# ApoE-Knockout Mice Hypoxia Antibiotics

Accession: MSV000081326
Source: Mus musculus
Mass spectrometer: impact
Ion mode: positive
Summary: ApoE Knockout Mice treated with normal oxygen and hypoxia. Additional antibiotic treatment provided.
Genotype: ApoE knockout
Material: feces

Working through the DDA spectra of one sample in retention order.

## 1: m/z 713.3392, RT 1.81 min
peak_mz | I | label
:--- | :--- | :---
274.092 | 999 | C12H12N5O3+
656.359 | 419 | C36H45FN8O3+•
197.044 | 328 | 
186.076 | 317 | 
204.086 | 313 | 
167.034 | 295 | 
126.054 | 262 | C6H8NO2+
211.144 | 233 | 
292.103 | 225 | C13H15FN5S+
308.197 | 204 | C16H26N3O3+
657.363 | 160 | 
138.054 | 159 | C7H8NO2+
144.066 | 147 | C6H10NO3+
168.066 | 141 | 
121.028 | 139 | C7H5O2+
256.080 | 138 | C12H15FNO2S+
215.055 | 133 | C8H5N7O+•
183.149 | 131 | C10H19N2O+
Call: C38H46FN8O3S+ fits the precursor and fragments; [M+H]+ of C38H45FN8O3S. Structure not assigned.

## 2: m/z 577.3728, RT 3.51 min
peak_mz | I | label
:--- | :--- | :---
383.330 | 999 | C27H43O+ (loss of C6H10O7)
141.019 | 572 | C6H5O4+
399.323 | 533 | 
257.189 | 436 | C18H25O+
384.335 | 372 | 
109.065 | 335 | C7H9O+
401.336 | 258 | 
184.071 | 235 | 
97.065 | 233 | C6H9O+
131.037 | 230 | 
365.318 | 213 | C27H41+
135.117 | 208 | C10H15+
381.316 | 208 | C27H41O+ (loss of C6H12O7)
159.027 | 202 | 
149.132 | 199 | C11H17+
400.327 | 195 | 
271.202 | 192 | 
253.195 | 191 | C19H25+
Call: The ion is C33H53O8+. Likely class: Steroids and steroid derivatives. Estimated probability 0.97.

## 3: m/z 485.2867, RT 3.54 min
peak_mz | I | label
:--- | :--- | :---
313.272 | 999 | C19H37O3+ (loss of C3H9O6P)
314.277 | 273 | 
155.011 | 216 | C3H8O5P+
173.020 | 141 | C3H10O6P+
315.277 | 83 | 
97.101 | 77 | 
98.984 | 74 | 
95.086 | 73 | 
184.073 | 72 | 
109.101 | 61 | C8H13+
257.250 | 59 | 
239.234 | 55 | 
123.118 | 49 | 
172.975 | 36 | 
158.096 | 35 | 
175.121 | 33 | 
110.104 | 31 | 
137.132 | 31 | 
Call: C22H45O9P, [M+H]+: LPG 16:0 or an isomer (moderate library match). Branching and the place of the chain on the backbone are not determined. (lysophosphatidylglycerol)

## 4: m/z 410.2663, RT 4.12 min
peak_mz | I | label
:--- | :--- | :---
155.010 | 999 | C3H8O5P+
98.984 | 363 | H4O4P+
95.085 | 169 | C7H11+
156.014 | 49 | 
123.116 | 47 | C9H15+
157.018 | 42 | 
239.234 | 42 | 
169.020 | 38 | 
85.029 | 36 | 
96.095 | 36 | 
86.100 | 35 | 
151.149 | 34 | 
81.072 | 30 | 
83.087 | 30 | 
270.206 | 30 | 
221.089 | 27 | 
85.099 | 27 | 
136.999 | 27 | 
Call: The ion is C19H41NO6P+. Estimated probability 0.98.

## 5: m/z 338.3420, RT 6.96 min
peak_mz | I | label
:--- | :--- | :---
135.116 | 999 | C10H15+
97.101 | 841 | C7H13+
95.086 | 823 | C7H11+
100.075 | 804 | C5H10NO+
109.101 | 784 | C8H13+
149.133 | 665 | C11H17+ (loss of C11H27NO)
111.080 | 615 | 
93.070 | 599 | 
121.101 | 585 | C9H13+
107.085 | 529 | C8H11+
125.097 | 519 | C8H13O+
123.117 | 509 | C9H15+
321.316 | 431 | C22H41O+ (loss of NH3)
296.332 | 408 | C20H42N+ (loss of C2H2O)
338.340 | 390 | C22H44NO+ (precursor)
139.113 | 379 | 
111.117 | 375 | C8H15+
97.065 | 365 | 
Call: C22H43NO, [M+H]+: FA 22:1 amide or an isomer (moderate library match). Double-bond position and branching are not determined.
